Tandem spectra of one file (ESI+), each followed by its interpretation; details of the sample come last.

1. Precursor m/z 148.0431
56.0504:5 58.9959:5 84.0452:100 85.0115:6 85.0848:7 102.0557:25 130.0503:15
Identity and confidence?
Ion formula C5H10NO2S+; adduct and structure open. Likely class: Carboxylic acids and derivatives.
Assigned peaks: 102.0557: C4H8NO2+ (loss of CH2S); 85.0115: C4H5S+ (loss of CH5NO2); 84.0452: C4H6NO+ (loss of CH4OS); 58.9959: C2H3S+ (loss of C3H7NO2); 56.0504: C3H6N+ (loss of C2H4O2S)

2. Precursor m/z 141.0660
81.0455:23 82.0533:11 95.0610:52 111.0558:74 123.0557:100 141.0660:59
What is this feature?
Ion formula C6H9N2O2+; adduct and structure open.
Assigned peaks: 141.0660: C6H9N2O2+ (precursor); 123.0557: C6H7N2O+ (loss of H2O); 111.0558: C5H7N2O+ (loss of CH2O); 95.0610: C5H7N2+ (loss of CH2O2); 81.0455: C4H5N2+ (loss of C2H4O2)

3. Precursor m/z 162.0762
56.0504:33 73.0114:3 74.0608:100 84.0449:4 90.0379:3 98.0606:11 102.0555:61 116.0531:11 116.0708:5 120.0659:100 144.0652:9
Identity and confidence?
Likely formula C6H11NO4 ([M+H]+, ion C6H12NO4+). Likely class: Carboxylic acids and derivatives.
Assigned peaks: 144.0652: C6H10NO3+ (loss of H2O); 120.0659: C4H10NO3+ (loss of C2H2O); 116.0708: C5H10NO2+ (loss of CH2O2); 102.0555: C4H8NO2+ (loss of C2H4O2); 98.0606: C5H8NO+ (loss of CH2O2 + H2O); 84.0449: C4H6NO+ (loss of C2H6O3); 74.0608: C3H8NO+ (loss of C3H4O3); 56.0504: C3H6N+ (loss of C3H6O4)
Chance of each structure for C6H11NO4 [M+H]+: N-acetyl-threonine, CC(=O)NC(C(=O)O)C(C)O, p=35%; not listed, p=65%

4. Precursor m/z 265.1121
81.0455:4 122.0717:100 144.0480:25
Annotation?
Ion formula C12H17N4OS+; adduct and structure open. Likely class: Diazines.
Assigned peaks: 144.0480: C6H10NOS+ (loss of C6H7N3); 122.0717: C6H8N3+ (loss of C6H9NOS); 81.0455: C4H5N2+ (loss of C8H12N2OS)

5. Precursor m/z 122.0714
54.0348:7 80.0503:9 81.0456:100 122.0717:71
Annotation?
Ion formula C6H8N3+; adduct and structure open.
Assigned peaks: 122.0717: C6H8N3+ (precursor); 81.0456: C4H5N2+ (loss of C2H3N); 80.0503: C5H6N+ (loss of CH2N2); 54.0348: C3H4N+ (loss of C3H4N2)

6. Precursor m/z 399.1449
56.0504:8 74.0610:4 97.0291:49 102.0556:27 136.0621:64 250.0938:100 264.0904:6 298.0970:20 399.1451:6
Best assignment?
C15H22N6O5S, seen as [M+H]+. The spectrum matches S-adenosyl-L-methionine, C[S+](CCC(N)C(=O)[O-])CC1OC(n2cnc3c(N)ncnc32)C(O)C1O (MSI level 2). Class: Nucleosides, nucleotides, and analogues / 5-deoxyribonucleosides.
Assigned peaks: 399.1451: C15H23N6O5S+ (precursor); 298.0970: C11H16N5O3S+ (loss of C4H7NO2); 264.0904: C10H18NO5S+ (piece *C1OC(C[S+](C)CCC(N)C(=O)[O-])C(O)C1O); 250.0938: C10H12N5O3+ (piece *CC1OC(n2cnc3c(N)ncnc32)C(O)C1O); 136.0621: C5H6N5+ protonated adenine; 102.0556: C4H8NO2+; 97.0291: C5H5O2+; 74.0610: C3H8NO+; 56.0504: C3H6N+

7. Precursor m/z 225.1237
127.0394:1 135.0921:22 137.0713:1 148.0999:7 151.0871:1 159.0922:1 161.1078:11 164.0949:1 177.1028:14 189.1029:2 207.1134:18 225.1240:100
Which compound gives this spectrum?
Likely formula C11H16N2O3 ([M+H]+, ion C11H17N2O3+).
Assigned peaks: 225.1240: C11H17N2O3+ (precursor); 207.1134: C11H15N2O2+ (loss of H2O); 189.1029: C11H13N2O+ (loss of 2 H2O); 177.1028: C10H13N2O+ (loss of CH4O2); 161.1078: C10H13N2+ (loss of CH2O2 + H2O); 159.0922: C10H11N2+ (loss of CH6O3); 151.0871: C8H11N2O+ (loss of C3H6O2); 148.0999: C9H12N2+•; 135.0921: C8H11N2+ (loss of C3H6O3); 127.0394: C6H7O3+ (loss of C5H10N2)
Chance of each structure for C11H16N2O3 [M+H]+: 5-(2,4-dimethylpyrimidin-5-yl)-2-(hydroxymethyl)oxolan-3-ol, Cc1ncc(C2CC(O)C(CO)O2)c(C)n1, p=47%; Cc1cc(C2CC(O)C(CO)O2)cnc1N, p=12%; Cc1nc(N)ccc1C1CC(O)C(CO)O1, p=6%; not listed, p=35%

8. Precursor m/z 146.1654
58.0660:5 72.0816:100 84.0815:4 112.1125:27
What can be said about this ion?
Best structure, with high confidence: spermidine, NCCCCNCCCN (C7H19N3, [M+H]+). Likely class: Organonitrogen compounds.
Assigned peaks: 72.0816: C4H10N+ (piece *CCCCN); 58.0660: C3H8N+ (loss of C4H12N2)
Chance of each structure for C7H19N3 [M+H]+: spermidine, NCCCCNCCCN, p=91%; not listed, p=9%
